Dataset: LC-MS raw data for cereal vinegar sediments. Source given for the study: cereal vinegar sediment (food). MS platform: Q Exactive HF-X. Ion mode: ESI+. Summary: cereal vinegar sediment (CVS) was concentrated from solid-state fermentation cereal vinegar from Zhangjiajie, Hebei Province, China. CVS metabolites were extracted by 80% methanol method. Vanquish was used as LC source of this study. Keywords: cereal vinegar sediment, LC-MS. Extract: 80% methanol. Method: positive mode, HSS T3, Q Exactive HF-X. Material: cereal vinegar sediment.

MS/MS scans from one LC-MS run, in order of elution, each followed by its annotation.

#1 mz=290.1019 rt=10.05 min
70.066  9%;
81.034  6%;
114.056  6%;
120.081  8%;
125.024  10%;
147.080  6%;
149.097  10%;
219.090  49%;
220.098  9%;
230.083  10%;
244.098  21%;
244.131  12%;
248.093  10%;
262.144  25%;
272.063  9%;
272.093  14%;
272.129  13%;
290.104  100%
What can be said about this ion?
The ion is C15H16NO5+. Class: Carboxylic acids and derivatives. (p = 0.97)

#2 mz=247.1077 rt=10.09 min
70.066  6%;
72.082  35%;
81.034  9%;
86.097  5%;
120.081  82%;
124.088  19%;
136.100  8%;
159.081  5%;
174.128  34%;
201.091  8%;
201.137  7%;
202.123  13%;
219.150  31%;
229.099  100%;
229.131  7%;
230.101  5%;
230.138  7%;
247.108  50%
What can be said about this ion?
Peaks explained: 229.099 C13H13N2O2+, 159.081 C11H11O+, 120.081 C8H10N+, 81.034 C5H5O+, 72.082 C4H10N+, 70.066 C4H8N+. The ion is C13H15N2O3+. (p = 0.99)

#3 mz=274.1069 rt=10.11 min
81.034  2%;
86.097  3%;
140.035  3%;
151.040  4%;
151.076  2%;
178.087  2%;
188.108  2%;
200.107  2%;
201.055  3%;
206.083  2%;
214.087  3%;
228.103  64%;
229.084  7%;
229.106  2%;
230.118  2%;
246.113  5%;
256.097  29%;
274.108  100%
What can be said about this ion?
Fragment formulas: 256.097 C15H14NO3+, 246.113 C14H16NO3+, 228.103 C14H14NO2+, 201.055 C12H9O3+, 151.040 C8H7O3+, 140.035 C6H6NO3+. The ion is C15H16NO4+. (p = 0.97)

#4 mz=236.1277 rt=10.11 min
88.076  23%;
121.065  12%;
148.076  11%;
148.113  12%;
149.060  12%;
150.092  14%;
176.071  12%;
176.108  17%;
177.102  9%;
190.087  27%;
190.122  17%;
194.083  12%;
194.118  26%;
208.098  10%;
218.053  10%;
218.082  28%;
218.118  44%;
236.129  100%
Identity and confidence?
Fragments: 218.118 C13H16NO2+, 194.118 C11H16NO2+, 190.087 C11H12NO2+. The ion is C13H18NO3+. (p = 0.99)

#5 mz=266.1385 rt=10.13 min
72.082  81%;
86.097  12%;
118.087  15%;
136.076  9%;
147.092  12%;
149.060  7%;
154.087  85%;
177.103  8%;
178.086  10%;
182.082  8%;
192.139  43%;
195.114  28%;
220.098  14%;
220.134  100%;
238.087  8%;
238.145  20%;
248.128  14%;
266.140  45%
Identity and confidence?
The ion is C14H20NO4+. Class: Carboxylic acids and derivatives. (p = 1.00)

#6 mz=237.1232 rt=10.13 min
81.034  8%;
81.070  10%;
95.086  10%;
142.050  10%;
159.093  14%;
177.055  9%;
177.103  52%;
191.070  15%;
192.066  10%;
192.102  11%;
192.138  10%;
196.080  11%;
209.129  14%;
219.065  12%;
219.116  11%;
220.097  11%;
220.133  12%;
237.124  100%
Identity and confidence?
The ion is C12H17N2O3+. (p = 0.97)

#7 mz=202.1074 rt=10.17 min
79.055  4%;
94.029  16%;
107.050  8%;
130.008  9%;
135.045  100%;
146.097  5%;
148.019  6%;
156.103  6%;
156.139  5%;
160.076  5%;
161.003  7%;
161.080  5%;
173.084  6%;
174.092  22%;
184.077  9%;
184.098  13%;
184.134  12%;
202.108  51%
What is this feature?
Peaks explained: 184.098 C9H14NO3+, 135.045 C8H7O2+, 107.050 C7H7O+, 94.029 C5H4NO+. The ion is C9H16NO4+. (p = 0.98)

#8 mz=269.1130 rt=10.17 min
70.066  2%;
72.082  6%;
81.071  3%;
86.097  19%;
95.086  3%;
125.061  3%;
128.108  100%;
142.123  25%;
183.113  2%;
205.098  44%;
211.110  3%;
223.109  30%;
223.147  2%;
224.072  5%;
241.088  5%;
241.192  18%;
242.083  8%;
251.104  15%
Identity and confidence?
Fragment formulas: 205.098 C11H13N2O2+, 128.108 C7H14NO+. The ion is C12H17N2O5+. (p = 0.99)

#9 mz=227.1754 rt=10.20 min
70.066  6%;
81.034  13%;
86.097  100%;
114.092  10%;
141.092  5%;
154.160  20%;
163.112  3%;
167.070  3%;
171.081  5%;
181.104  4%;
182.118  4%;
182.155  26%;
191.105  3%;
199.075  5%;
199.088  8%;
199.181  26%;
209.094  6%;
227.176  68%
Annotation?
Ion C12H23N2O2+, likely [M+H]+ of C12H22N2O2; structure open. Class: Carboxylic acids and derivatives. (p = 0.93).
Candidates, with the chance of each: Cyclo(L-leucyl-leucyl), CC(C)CC1NC(=O)C(CC(C)C)NC1=O as [M+H]+: 34%; Leucylleucine, CC(C)CC(N)C(=O)NC(CC(C)C)C(=O)O as [M+H-H2O]+: 5%; Cyclo-(Leu-Ile), CCC(C)C1N=C(O)C(CC(C)C)N=C1O as [M+H]+: 5%; none of these: 56%

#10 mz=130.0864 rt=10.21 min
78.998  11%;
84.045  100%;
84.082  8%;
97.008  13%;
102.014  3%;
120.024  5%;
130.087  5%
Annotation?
Fragment formulas: 84.082 C5H10N+, 84.045 C4H6NO+. The ion is C6H12NO2+. (p = 1.00)

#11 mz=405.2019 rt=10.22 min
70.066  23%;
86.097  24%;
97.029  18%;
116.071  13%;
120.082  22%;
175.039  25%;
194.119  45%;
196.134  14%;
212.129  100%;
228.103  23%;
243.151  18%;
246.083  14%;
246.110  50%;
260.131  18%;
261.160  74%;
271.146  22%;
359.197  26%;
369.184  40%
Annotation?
Fragments: 369.184 C21H25N2O4+, 212.129 C11H18NO3+, 194.119 C11H16NO2+. The ion is C21H29N2O6+. (p = 0.99)

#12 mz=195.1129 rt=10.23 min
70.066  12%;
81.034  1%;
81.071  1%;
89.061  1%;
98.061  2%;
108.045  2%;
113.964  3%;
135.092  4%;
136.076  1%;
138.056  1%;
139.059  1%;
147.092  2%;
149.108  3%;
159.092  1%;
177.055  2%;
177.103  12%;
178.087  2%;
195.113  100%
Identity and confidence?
Peaks explained: 177.103 C10H13N2O+, 70.066 C4H8N+. The ion is C10H15N2O2+. (p = 0.99)

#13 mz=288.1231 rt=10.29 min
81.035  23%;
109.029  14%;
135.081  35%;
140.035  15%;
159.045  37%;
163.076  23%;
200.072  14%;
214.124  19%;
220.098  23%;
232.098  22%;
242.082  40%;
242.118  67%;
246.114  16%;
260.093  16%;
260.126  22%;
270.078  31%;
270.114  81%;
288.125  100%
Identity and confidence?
Assigned ions: 270.114 C16H16NO3+, 242.118 C15H16NO2+, 242.082 C14H12NO3+, 159.045 C10H7O2+. The ion is C16H18NO4+. (p = 1.00)

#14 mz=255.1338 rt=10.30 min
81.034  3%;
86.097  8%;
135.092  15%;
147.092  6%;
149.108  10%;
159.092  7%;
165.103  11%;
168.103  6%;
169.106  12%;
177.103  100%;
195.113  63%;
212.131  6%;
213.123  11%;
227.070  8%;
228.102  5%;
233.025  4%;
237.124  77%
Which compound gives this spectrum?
Ion C12H19N2O4+, likely [M+H]+ of C12H18N2O4; structure open. (p = 0.97)

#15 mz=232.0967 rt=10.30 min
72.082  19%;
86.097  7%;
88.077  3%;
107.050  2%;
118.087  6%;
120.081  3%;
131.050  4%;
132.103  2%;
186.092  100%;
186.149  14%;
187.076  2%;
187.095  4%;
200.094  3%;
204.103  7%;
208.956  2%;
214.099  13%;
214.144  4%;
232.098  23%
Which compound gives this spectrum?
Main product ions: 204.103 C12H14NO2+, 186.092 C12H12NO+, 131.050 C9H7O+. The ion is C13H14NO3+. (p = 0.99)

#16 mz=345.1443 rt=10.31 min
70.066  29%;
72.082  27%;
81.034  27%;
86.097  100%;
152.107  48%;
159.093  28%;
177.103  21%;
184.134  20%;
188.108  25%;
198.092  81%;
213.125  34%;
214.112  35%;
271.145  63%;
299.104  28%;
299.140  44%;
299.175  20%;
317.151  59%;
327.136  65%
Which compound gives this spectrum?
Assigned ions: 198.092 C13H12NO+, 86.097 C5H12N+. Ion C18H21N2O5+, likely [M+H]+ of C18H20N2O5; structure open. (p = 0.72)

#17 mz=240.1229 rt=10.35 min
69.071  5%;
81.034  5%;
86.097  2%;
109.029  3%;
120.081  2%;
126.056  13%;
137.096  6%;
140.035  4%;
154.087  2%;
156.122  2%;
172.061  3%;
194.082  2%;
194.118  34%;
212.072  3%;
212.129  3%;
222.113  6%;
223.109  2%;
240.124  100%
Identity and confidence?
Assigned ions: 194.118 C11H16NO2+, 137.096 C9H13O+, 126.056 C6H8NO2+. Ion C12H18NO4+, likely [M+H]+ of C12H17NO4; structure open. (p = 0.90)

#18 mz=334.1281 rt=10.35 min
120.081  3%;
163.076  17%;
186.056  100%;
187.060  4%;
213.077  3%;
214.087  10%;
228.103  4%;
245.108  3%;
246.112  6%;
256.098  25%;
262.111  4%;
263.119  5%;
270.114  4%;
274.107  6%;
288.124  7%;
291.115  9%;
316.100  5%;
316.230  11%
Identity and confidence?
Fragments: 256.098 C15H14NO3+, 214.087 C13H12NO2+, 186.056 C11H8NO2+, 163.076 C10H11O2+. The ion is C17H20NO6+. (p = 0.97)

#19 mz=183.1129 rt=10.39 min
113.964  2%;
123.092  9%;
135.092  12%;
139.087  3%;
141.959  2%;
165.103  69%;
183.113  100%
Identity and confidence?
Main product ions: 165.103 C9H13N2O+, 139.087 C7H11N2O+, 135.092 C8H11N2+, 123.092 C7H11N2+. The ion is C9H15N2O2+. (p = 0.99)

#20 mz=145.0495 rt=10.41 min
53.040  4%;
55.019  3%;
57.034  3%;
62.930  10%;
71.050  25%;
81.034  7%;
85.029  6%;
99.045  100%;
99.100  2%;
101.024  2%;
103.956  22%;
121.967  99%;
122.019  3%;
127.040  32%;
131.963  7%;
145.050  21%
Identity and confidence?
Main product ions: 127.040 C6H7O3+, 99.045 C5H7O2+, 85.029 C4H5O2+, 81.034 C5H5O+, 71.050 C4H7O+. The ion is C6H9O4+. (p = 0.99)

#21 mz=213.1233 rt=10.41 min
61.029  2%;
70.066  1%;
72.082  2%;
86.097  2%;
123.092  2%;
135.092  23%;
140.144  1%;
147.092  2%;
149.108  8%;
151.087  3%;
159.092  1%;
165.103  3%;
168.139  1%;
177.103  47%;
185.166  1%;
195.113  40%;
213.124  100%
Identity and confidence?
Main product ions: 195.113 C10H15N2O2+, 177.103 C10H13N2O+, 165.103 C9H13N2O+, 151.087 C8H11N2O+, 149.108 C9H13N2+, 135.092 C8H11N2+. Ion C10H17N2O3+, likely [M+H]+ of C10H16N2O3; structure open. Class: Diazines. (p = 0.99).
Candidates for C10H16N2O3 [M+H]+, with the chance of each: Cc1cnc(C)c(CC(O)C(O)CO)n1 (in silico): 8%; 4-(5,6-dimethylpyrazin-2-yl)butane-1,2,3-triol, Cc1ncc(CC(O)C(O)CO)nc1C: 7%; Cc1cnc(CC(O)C(O)CO)c(C)n1 (in silico): 4%; none of these: 81%

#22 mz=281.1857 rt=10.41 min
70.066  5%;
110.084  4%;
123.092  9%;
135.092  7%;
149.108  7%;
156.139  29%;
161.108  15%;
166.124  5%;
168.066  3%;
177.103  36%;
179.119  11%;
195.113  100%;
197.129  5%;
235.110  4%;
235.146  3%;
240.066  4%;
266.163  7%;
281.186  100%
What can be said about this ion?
The ion is C15H25N2O3+. (p = 0.96)

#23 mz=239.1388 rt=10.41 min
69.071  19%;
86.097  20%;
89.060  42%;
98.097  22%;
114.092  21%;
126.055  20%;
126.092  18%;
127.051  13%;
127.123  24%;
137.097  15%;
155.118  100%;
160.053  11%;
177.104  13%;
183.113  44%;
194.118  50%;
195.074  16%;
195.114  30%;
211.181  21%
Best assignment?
Fragment formulas: 194.118 C11H16NO2+, 155.118 C8H15N2O+. Ion C12H19N2O3+, likely [M+H]+ of C12H18N2O3; structure open. (p = 0.78)

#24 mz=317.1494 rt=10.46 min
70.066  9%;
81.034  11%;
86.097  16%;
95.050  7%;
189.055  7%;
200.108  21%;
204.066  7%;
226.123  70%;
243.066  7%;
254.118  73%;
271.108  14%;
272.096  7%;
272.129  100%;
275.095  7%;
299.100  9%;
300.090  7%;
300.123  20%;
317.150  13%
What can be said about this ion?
Fragment formulas: 272.129 C16H18NO3+, 254.118 C16H16NO2+, 226.123 C15H16NO+, 200.108 C13H14NO+, 86.097 C5H12N+, 81.034 C5H5O+. Ion C17H21N2O4+, likely [M+H]+ of C17H20N2O4; structure open. (p = 0.82)

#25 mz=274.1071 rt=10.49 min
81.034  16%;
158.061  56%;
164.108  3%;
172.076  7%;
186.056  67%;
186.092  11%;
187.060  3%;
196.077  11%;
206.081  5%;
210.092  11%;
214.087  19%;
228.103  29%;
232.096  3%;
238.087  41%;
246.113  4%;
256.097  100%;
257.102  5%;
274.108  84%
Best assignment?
Assigned ions: 256.097 C15H14NO3+, 186.056 C11H8NO2+, 158.061 C10H8NO+. The ion is C15H16NO4+. (p = 1.00)

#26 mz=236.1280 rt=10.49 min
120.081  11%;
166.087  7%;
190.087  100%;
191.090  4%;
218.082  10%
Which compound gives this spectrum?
Main product ions: 190.087 C11H12NO2+, 166.087 C9H12NO2+, 120.081 C8H10N+. The ion is C13H18NO3+. (p = 0.93)

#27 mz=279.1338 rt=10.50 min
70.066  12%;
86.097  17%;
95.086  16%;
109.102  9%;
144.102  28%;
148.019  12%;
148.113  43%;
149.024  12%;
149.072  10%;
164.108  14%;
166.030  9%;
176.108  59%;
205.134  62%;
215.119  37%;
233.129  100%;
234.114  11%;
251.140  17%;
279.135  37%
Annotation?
Main product ions: 233.129 C13H17N2O2+, 205.134 C12H17N2O+, 176.108 C11H14NO+, 148.113 C10H14N+. Ion formula probably C14H19N2O4+. (p = 0.89)

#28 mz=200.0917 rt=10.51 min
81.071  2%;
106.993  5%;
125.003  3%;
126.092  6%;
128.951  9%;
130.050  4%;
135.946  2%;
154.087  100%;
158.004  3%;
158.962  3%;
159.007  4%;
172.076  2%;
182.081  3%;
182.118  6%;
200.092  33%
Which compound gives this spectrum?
Assigned ions: 154.087 C8H12NO2+, 126.092 C7H12NO+. The ion is C9H14NO4+. Class: Carboxylic acids and derivatives. (p = 0.99)

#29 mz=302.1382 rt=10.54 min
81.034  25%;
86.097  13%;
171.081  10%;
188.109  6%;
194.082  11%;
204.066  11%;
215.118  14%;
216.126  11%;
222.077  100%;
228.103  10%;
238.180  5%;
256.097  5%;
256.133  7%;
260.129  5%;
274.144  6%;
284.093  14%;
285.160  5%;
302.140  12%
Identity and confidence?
Peaks explained: 222.077 C11H12NO4+, 81.034 C5H5O+. The ion is C17H20NO4+. (p = 0.99)
